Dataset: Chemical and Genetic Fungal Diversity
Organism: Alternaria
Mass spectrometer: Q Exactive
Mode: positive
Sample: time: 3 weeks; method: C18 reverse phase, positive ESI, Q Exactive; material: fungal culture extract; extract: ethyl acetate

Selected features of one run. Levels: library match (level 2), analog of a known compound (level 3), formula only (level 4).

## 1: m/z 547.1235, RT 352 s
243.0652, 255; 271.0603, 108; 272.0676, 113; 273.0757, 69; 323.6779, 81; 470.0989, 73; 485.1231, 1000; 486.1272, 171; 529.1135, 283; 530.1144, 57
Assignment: C29H23O11+; most likely C29H22O11 as [M+H]+. No structure assigned. Confidence 0.79.
Fragment ions: 243.0652 C14H11O4+ | 271.0603 C15H11O5+ | 272.0676 C15H12O5+• | 273.0757 C15H13O5+ | 485.1231 C28H21O8+ | 529.1135 C29H21O10+

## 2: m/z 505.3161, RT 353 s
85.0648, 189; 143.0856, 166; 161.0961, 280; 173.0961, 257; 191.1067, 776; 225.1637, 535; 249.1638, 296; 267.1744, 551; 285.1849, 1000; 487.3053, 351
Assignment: C29H45O7+; most likely C29H44O7 as [M+H]+. No structure assigned. Confidence 0.90.
Fragment ions: 85.0648 C5H9O+ | 143.0856 C11H11+ | 161.0961 C11H13O+ | 173.0961 C12H13O+ | 191.1067 C12H15O2+ | 225.1637 C17H21+ | 249.1638 C19H21+ | 267.1744 C19H23O+ | 285.1849 C19H25O2+ | 487.3053 C29H43O6+

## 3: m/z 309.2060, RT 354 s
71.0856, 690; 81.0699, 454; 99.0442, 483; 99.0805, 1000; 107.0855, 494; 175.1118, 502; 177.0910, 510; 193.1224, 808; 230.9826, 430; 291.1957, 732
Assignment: Composition C18H29O4+; not identified further. Confidence 0.99.
Fragment ions: 71.0856 C5H11+ | 81.0699 C6H9+ | 99.0442 C5H7O2+ | 99.0805 C6H11O+ | 107.0855 C8H11+ | 175.1118 C12H15O+ | 177.0910 C11H13O2+ | 193.1224 C12H17O2+ | 291.1957 C18H27O3+

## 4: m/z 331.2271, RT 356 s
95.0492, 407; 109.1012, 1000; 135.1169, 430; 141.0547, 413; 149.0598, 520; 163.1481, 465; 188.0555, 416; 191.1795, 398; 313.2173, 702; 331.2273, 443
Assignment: Composition C21H31O3+; not identified further. Likely class: Prenol lipids. Confidence 1.00.
Fragment ions: 95.0492 C6H7O+ | 109.1012 C8H13+ | 135.1169 C10H15+ | 141.0547 C7H9O3+ | 149.0598 C9H9O2+ | 163.1481 C12H19+ | 191.1795 C14H23+ | 313.2173 C21H29O2+ | 331.2273 C21H31O3+ (precursor)

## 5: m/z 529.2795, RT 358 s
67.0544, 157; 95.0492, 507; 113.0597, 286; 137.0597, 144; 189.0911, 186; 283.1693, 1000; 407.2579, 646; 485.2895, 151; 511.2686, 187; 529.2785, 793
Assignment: Composition C30H41O8+; not identified further. Likely class: Steroids and steroid derivatives. Confidence 0.97.
Fragment ions: 67.0544 C5H7+ | 95.0492 C6H7O+ | 113.0597 C6H9O2+ | 137.0597 C8H9O2+ | 189.0911 C12H13O2+ | 283.1693 C19H23O2+ | 407.2579 C27H35O3+ | 485.2895 C29H41O6+ | 511.2686 C30H39O7+ | 529.2785 C30H41O8+ (precursor)

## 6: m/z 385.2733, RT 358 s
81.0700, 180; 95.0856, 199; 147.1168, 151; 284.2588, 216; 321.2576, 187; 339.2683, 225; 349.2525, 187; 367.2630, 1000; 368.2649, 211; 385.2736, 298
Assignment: Level 3: related to the [M+H-H2O]+ ion of Methyl Deoxycholate, COC(=O)CCC(C)C1CCC2C3CCC4CC(O)CCC4(C)C3CC(O)C12C, with -H4 (-4.0313 Da). (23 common, 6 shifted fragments) That gives C25H37O3+. The scaffold is a hypothesis.
Fragment ions: 81.0700 C6H9+ | 95.0856 C7H11+ | 147.1168 C11H15+ | 321.2576 C24H33+ | 339.2683 C24H35O+ | 367.2630 C25H35O2+ | 385.2736 C25H37O3+ (precursor)

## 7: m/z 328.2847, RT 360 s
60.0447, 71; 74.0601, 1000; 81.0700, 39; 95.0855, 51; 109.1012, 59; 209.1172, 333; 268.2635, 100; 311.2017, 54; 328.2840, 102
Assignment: Composition C19H38NO3+; not identified further. Confidence 0.99.
Fragment ions: 60.0447 C2H6NO+ | 74.0601 C3H8NO+ | 95.0855 C7H11+ | 109.1012 C8H13+ | 268.2635 C17H34NO+ | 328.2840 C19H38NO3+ (precursor)

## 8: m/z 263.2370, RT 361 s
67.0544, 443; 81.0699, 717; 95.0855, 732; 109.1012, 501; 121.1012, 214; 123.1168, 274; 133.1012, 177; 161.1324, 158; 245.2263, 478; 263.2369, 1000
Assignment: Composition C18H31O+; not identified further. Likely class: Fatty Acyls. Confidence 1.00.
Fragment ions: 67.0544 C5H7+ | 81.0699 C6H9+ | 95.0855 C7H11+ | 109.1012 C8H13+ | 121.1012 C9H13+ | 123.1168 C9H15+ | 133.1012 C10H13+ | 161.1324 C12H17+ | 245.2263 C18H29+ | 263.2369 C18H31O+ (precursor)

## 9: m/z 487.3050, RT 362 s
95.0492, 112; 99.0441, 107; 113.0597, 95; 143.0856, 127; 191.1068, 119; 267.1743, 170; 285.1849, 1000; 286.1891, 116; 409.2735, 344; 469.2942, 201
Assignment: Composition C29H43O6+; not identified further. Confidence 1.00.
Fragment ions: 95.0492 C6H7O+ | 99.0441 C5H7O2+ | 113.0597 C6H9O2+ | 143.0856 C11H11+ | 191.1068 C12H15O2+ | 267.1743 C19H23O+ | 285.1849 C19H25O2+ | 409.2735 C27H37O3+ | 469.2942 C29H41O5+

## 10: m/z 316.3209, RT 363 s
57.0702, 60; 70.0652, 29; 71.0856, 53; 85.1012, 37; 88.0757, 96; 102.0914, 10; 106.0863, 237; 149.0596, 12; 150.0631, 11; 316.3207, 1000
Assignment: Composition C19H42NO2+; not identified further. Confidence 1.00.
Fragment ions: 57.0702 C4H9+ | 71.0856 C5H11+ | 85.1012 C6H13+ | 316.3207 C19H42NO2+ (precursor)

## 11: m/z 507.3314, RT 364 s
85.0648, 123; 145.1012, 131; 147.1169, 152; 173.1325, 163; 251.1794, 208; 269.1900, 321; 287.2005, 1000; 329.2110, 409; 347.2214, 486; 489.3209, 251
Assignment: Composition C29H47O7+; not identified further. Confidence 1.00.
Fragment ions: 85.0648 C5H9O+ | 145.1012 C11H13+ | 147.1169 C11H15+ | 173.1325 C13H17+ | 251.1794 C19H23+ | 269.1900 C19H25O+ | 287.2005 C19H27O2+ | 329.2110 C21H29O3+ | 347.2214 C21H31O4+ | 489.3209 C29H45O6+

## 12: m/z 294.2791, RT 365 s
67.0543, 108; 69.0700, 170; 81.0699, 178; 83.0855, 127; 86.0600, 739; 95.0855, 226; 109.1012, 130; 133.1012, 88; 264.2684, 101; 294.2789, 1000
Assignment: Composition C19H36NO+; not identified further. Confidence 0.99.
Fragment ions: 67.0543 C5H7+ | 69.0700 C5H9+ | 81.0699 C6H9+ | 83.0855 C6H11+ | 86.0600 C4H8NO+ | 95.0855 C7H11+ | 109.1012 C8H13+ | 133.1012 C10H13+ | 264.2684 C18H34N+ | 294.2789 C19H36NO+ (precursor)

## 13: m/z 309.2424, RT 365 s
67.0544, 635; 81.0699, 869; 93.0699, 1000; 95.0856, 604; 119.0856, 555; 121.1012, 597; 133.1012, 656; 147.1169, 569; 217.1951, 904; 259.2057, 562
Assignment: Composition C19H33O3+; not identified further. Confidence 1.00.
Fragment ions: 67.0544 C5H7+ | 81.0699 C6H9+ | 93.0699 C7H9+ | 95.0856 C7H11+ | 119.0856 C9H11+ | 121.1012 C9H13+ | 133.1012 C10H13+ | 147.1169 C11H15+ | 217.1951 C16H25+ | 259.2057 C18H27O+

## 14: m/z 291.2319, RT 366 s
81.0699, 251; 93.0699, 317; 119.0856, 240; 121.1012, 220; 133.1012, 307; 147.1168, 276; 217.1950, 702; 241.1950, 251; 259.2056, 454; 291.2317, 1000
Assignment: Composition C19H31O2+; not identified further. Confidence 1.00.
Fragment ions: 81.0699 C6H9+ | 93.0699 C7H9+ | 119.0856 C9H11+ | 121.1012 C9H13+ | 133.1012 C10H13+ | 147.1168 C11H15+ | 217.1950 C16H25+ | 241.1950 C18H25+ | 259.2056 C18H27O+ | 291.2317 C19H31O2+ (precursor)

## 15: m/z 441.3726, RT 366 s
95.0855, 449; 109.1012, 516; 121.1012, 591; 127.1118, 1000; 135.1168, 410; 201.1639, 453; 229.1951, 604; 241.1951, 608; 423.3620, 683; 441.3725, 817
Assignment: Composition C30H49O2+; not identified further. Confidence 1.00.
Fragment ions: 95.0855 C7H11+ | 109.1012 C8H13+ | 121.1012 C9H13+ | 127.1118 C8H15O+ | 135.1168 C10H15+ | 201.1639 C15H21+ | 229.1951 C17H25+ | 241.1951 C18H25+ | 423.3620 C30H47O+ | 441.3725 C30H49O2+ (precursor)

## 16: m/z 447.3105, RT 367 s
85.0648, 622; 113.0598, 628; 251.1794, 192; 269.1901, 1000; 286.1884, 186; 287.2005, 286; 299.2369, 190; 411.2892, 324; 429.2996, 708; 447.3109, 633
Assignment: Composition C27H43O5+; not identified further. Likely class: Steroids and steroid derivatives. Confidence 1.00.
Fragment ions: 85.0648 C5H9O+ | 113.0598 C6H9O2+ | 269.1901 C19H25O+ | 287.2005 C19H27O2+ | 299.2369 C21H31O+ | 411.2892 C27H39O3+ | 429.2996 C27H41O4+ | 447.3109 C27H43O5+ (precursor)

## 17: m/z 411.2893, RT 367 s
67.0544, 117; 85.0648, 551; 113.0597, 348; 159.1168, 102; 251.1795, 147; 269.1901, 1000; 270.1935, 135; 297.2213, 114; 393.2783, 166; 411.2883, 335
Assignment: Composition C27H39O3+; not identified further. Likely class: Steroids and steroid derivatives. Confidence 1.00.
Fragment ions: 67.0544 C5H7+ | 85.0648 C5H9O+ | 113.0597 C6H9O2+ | 159.1168 C12H15+ | 251.1795 C19H23+ | 269.1901 C19H25O+ | 297.2213 C21H29O+ | 393.2783 C27H37O2+ | 411.2883 C27H39O3+ (precursor)

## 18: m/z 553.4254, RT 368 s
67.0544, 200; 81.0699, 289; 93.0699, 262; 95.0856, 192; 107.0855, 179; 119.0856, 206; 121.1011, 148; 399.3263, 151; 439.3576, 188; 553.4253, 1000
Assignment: Composition C36H57O4+; not identified further. Confidence 0.98.
Fragment ions: 67.0544 C5H7+ | 81.0699 C6H9+ | 93.0699 C7H9+ | 95.0856 C7H11+ | 107.0855 C8H11+ | 119.0856 C9H11+ | 121.1011 C9H13+ | 399.3263 C27H43O2+ | 439.3576 C30H47O2+ | 553.4253 C36H57O4+ (precursor)

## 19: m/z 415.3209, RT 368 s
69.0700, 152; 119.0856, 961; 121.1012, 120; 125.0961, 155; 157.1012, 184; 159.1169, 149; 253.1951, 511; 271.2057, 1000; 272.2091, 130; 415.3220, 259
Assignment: Formula C27H42O3, ion [M+H]+. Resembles diosgenin (CC1CCC2(OC1)OC1CC3C4CC=C5CC(O)CCC5(C)C4CCC3(C)C1C2C) but not peak for peak; possibly an isomer. (Lipids and lipid-like molecules > Prenol lipids).
Fragment ions: 119.0856 C9H11+ | 121.1012 C9H13+ | 157.1012 C12H13+ | 159.1169 C12H15+ | 253.1951 C19H25+ | 271.2057 C19H27O+ | 415.3220 C27H43O3+ (precursor)

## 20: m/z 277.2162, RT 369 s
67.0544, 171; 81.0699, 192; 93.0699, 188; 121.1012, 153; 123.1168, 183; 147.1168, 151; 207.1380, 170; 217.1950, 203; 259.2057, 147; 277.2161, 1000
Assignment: Composition C18H29O2+; not identified further. Likely class: Fatty Acyls. May be an in-source fragment. Confidence 1.00.
Fragment ions: 67.0544 C5H7+ | 81.0699 C6H9+ | 93.0699 C7H9+ | 121.1012 C9H13+ | 123.1168 C9H15+ | 147.1168 C11H15+ | 207.1380 C13H19O2+ | 217.1950 C16H25+ | 259.2057 C18H27O+ | 277.2161 C18H29O2+ (precursor)

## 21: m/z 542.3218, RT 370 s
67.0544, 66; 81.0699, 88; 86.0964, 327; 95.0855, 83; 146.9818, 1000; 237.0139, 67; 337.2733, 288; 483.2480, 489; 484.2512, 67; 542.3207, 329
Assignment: C26H50NNaO7P+; most likely C26H50NO7P as [M+Na]+. No structure assigned. Likely class: Glycerophospholipids. Confidence 0.96.
Fragment ions: 67.0544 C5H7+ | 81.0699 C6H9+ | 86.0964 C5H12N+ | 95.0855 C7H11+ | 146.9818 C2H5NaO4P+ | 237.0139 C5H11NaO7P+ | 337.2733 C21H37O3+ | 483.2480 C23H41NaO7P+ | 542.3207 C26H50NNaO7P+ (precursor)

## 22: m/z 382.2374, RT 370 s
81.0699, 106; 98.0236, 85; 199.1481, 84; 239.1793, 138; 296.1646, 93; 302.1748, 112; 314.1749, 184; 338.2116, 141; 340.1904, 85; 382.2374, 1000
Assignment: Composition C24H32NO3+; not identified further. Confidence 1.00.
Ranked candidates for C24H33NO4 [M+H-H2O]+: Altersetin, CC=CC=CC1C=CC2CC(C)CCC2C1(C)C(O)=C1C(=O)NC(C(C)O)C1=O (0.30) | something else (0.70)
Fragment ions: 81.0699 C6H9+ | 98.0236 C4H4NO2+ | 199.1481 C15H19+ | 239.1793 C18H23+ | 296.1646 C19H22NO2+ | 302.1748 C18H24NO3+ | 314.1749 C19H24NO3+ | 338.2116 C22H28NO2+ | 340.1904 C21H26NO3+ | 382.2374 C24H32NO3+ (precursor)

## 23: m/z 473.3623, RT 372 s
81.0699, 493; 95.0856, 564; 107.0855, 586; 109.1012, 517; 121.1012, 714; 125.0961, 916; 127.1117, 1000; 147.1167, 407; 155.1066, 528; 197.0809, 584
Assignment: Composition C30H49O4+; not identified further. Confidence 1.00.
Fragment ions: 81.0699 C6H9+ | 95.0856 C7H11+ | 107.0855 C8H11+ | 109.1012 C8H13+ | 121.1012 C9H13+ | 125.0961 C8H13O+ | 127.1117 C8H15O+ | 147.1167 C11H15+ | 155.1066 C9H15O2+ | 197.0809 C10H13O4+

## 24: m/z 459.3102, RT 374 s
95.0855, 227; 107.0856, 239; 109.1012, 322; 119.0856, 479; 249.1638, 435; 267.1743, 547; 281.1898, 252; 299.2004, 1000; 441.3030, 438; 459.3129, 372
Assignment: Composition C28H43O5+; not identified further. Confidence 1.00.
Fragment ions: 95.0855 C7H11+ | 107.0856 C8H11+ | 109.1012 C8H13+ | 119.0856 C9H11+ | 249.1638 C19H21+ | 267.1743 C19H23O+ | 281.1898 C20H25O+ | 299.2004 C20H27O2+ | 459.3129 C28H43O5+ (precursor)

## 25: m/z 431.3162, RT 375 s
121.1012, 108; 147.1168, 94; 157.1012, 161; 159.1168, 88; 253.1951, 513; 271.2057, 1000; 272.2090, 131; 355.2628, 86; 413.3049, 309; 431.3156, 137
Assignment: Composition C27H43O4+; not identified further. Likely class: Steroids and steroid derivatives. Confidence 1.00.
Fragment ions: 121.1012 C9H13+ | 147.1168 C11H15+ | 157.1012 C12H13+ | 159.1168 C12H15+ | 253.1951 C19H25+ | 271.2057 C19H27O+ | 355.2628 C24H35O2+ | 413.3049 C27H41O3+ | 431.3156 C27H43O4+ (precursor)

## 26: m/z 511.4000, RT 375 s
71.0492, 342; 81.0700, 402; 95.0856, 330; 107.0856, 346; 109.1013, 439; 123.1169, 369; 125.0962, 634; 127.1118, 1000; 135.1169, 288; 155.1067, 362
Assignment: Ion formula probably C30H55O6+. Confidence 0.63.
Fragment ions: 71.0492 C4H7O+ | 81.0700 C6H9+ | 95.0856 C7H11+ | 107.0856 C8H11+ | 109.1013 C8H13+ | 123.1169 C9H15+ | 125.0962 C8H13O+ | 127.1118 C8H15O+ | 135.1169 C10H15+ | 155.1067 C9H15O2+

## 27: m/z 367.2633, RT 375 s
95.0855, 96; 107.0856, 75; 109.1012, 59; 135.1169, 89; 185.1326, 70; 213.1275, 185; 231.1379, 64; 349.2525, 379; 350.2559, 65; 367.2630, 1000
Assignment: Composition C25H35O2+; not identified further. Likely class: Prenol lipids. Confidence 1.00.
Fragment ions: 95.0855 C7H11+ | 107.0856 C8H11+ | 109.1012 C8H13+ | 135.1169 C10H15+ | 185.1326 C14H17+ | 213.1275 C15H17O+ | 231.1379 C15H19O2+ | 349.2525 C25H33O+ | 367.2630 C25H35O2+ (precursor)

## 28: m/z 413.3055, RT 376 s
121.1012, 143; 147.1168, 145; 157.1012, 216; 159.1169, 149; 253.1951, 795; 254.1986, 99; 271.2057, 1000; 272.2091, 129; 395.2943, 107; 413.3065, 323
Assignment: Composition C27H41O3+; not identified further. Likely class: Steroids and steroid derivatives. Confidence 0.99.
Fragment ions: 121.1012 C9H13+ | 147.1168 C11H15+ | 157.1012 C12H13+ | 159.1169 C12H15+ | 253.1951 C19H25+ | 271.2057 C19H27O+ | 395.2943 C27H39O2+ | 413.3065 C27H41O3+ (precursor)

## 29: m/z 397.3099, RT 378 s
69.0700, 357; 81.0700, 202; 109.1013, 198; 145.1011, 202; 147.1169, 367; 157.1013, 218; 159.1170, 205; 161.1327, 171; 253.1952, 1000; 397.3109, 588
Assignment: Composition C27H41O2+; not identified further. Confidence 1.00.
Fragment ions: 69.0700 C5H9+ | 81.0700 C6H9+ | 109.1013 C8H13+ | 145.1011 C11H13+ | 147.1169 C11H15+ | 157.1013 C12H13+ | 159.1170 C12H15+ | 161.1327 C12H17+ | 253.1952 C19H25+ | 397.3109 C27H41O2+ (precursor)

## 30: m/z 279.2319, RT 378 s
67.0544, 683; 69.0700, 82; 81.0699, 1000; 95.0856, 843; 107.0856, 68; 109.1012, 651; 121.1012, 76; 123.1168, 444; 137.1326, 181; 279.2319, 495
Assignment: Composition C18H31O2+; not identified further. Likely class: Fatty Acyls. Confidence 1.00.
Fragment ions: 67.0544 C5H7+ | 69.0700 C5H9+ | 81.0699 C6H9+ | 95.0856 C7H11+ | 107.0856 C8H11+ | 109.1012 C8H13+ | 121.1012 C9H13+ | 123.1168 C9H15+ | 137.1326 C10H17+ | 279.2319 C18H31O2+ (precursor)

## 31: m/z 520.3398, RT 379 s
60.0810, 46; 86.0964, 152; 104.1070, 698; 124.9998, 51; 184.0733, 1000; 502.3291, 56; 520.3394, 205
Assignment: lysophosphatidylcholine; LPC 18:2; C26H50NO7P; [M+H]+.
Fragment ions: 60.0810 C3H10N+ | 86.0964 C5H12N+ | 104.1070 C5H14NO+ | 124.9998 C2H6O4P+ | 184.0733 C5H15NO4P+ | 502.3291 C26H49NO6P+ | 520.3394 C26H51NO7P+ (precursor)

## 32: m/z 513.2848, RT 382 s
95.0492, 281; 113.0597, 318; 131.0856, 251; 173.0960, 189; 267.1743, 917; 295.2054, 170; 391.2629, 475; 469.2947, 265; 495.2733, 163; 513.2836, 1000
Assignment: Precursor ion composition C30H41O7+; no structure assigned.
Fragment ions: 95.0492 C6H7O+ | 113.0597 C6H9O2+ | 131.0856 C10H11+ | 173.0960 C12H13O+ | 267.1743 C19H23O+ | 295.2054 C21H27O+ | 391.2629 C27H35O2+ | 469.2947 C29H41O5+ | 495.2733 C30H39O6+ | 513.2836 C30H41O7+ (precursor)

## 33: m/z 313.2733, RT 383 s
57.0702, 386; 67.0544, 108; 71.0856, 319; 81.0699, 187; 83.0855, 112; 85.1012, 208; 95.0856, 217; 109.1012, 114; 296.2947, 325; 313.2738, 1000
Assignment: Composition C19H37O3+; not identified further. Likely class: Glycerolipids. Confidence 1.00.
Fragment ions: 57.0702 C4H9+ | 67.0544 C5H7+ | 71.0856 C5H11+ | 81.0699 C6H9+ | 83.0855 C6H11+ | 85.1012 C6H13+ | 95.0856 C7H11+ | 109.1012 C8H13+ | 313.2738 C19H37O3+ (precursor)

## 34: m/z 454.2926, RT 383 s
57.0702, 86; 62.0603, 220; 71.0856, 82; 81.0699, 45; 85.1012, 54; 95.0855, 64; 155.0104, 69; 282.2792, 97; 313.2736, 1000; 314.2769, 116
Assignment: [M+H]+ of LPE 16:0, C21H44NO7P (rule-based lipid annotation). The spectrum gives chain length, not branching or attachment site.
Fragment ions: 57.0702 C4H9+ | 62.0603 C2H8NO+ | 71.0856 C5H11+ | 81.0699 C6H9+ | 85.1012 C6H13+ | 95.0855 C7H11+ | 155.0104 C3H8O5P+ | 282.2792 C18H36NO+ | 313.2736 C19H37O3+

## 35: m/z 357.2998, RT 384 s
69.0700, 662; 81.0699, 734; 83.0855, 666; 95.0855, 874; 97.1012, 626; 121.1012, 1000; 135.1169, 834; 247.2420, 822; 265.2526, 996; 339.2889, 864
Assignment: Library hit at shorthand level: MG 18:1 | C21H40O4 | [M+H]+. (monoacylglycerol).
Fragment ions: 69.0700 C5H9+ | 81.0699 C6H9+ | 83.0855 C6H11+ | 95.0855 C7H11+ | 97.1012 C7H13+ | 121.1012 C9H13+ | 135.1169 C10H15+ | 247.2420 C18H31+ | 265.2526 C18H33O+ | 339.2889 C21H39O3+

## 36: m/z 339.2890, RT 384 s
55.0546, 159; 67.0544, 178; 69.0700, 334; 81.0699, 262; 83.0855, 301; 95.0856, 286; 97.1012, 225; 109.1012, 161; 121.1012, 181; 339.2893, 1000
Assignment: Composition C21H39O3+; not identified further. Likely class: Glycerolipids. Confidence 1.00.
Fragment ions: 55.0546 C4H7+ | 67.0544 C5H7+ | 69.0700 C5H9+ | 81.0699 C6H9+ | 83.0855 C6H11+ | 95.0856 C7H11+ | 97.1012 C7H13+ | 109.1012 C8H13+ | 121.1012 C9H13+ | 339.2893 C21H39O3+ (precursor)

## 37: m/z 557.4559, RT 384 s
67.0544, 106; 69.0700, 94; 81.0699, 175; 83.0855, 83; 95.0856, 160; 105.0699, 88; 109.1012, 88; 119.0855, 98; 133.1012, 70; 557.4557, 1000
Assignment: Composition C36H61O4+; not identified further. Likely class: Fatty Acyls. Confidence 1.00.
Fragment ions: 67.0544 C5H7+ | 69.0700 C5H9+ | 81.0699 C6H9+ | 83.0855 C6H11+ | 95.0856 C7H11+ | 105.0699 C8H9+ | 109.1012 C8H13+ | 119.0855 C9H11+ | 133.1012 C10H13+ | 557.4557 C36H61O4+ (precursor)

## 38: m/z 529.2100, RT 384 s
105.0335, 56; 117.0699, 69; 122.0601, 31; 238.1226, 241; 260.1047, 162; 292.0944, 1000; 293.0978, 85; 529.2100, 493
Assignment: Neutral formula C32H30N2O4 ([M+Na]+); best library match Asperphenamate, SMILES O=C(NC(COC(=O)C(Cc1ccccc1)NC(=O)c1ccccc1)Cc1ccccc1)c1ccccc1. Class: Carboxylic acids and derivatives.
Fragment ions: 105.0335 C7H5O+ benzoyl | 117.0699 C9H9+ | 122.0601 C7H8NO+ from *NC(=O)c1ccccc1 | 238.1226 C16H16NO+ from *CC(Cc1ccccc1)NC(=O)c1ccccc1 | 260.1047 C16H15NNaO+ | 292.0944 C16H15NNaO3+ | 529.2100 C32H30N2NaO4+ (precursor)
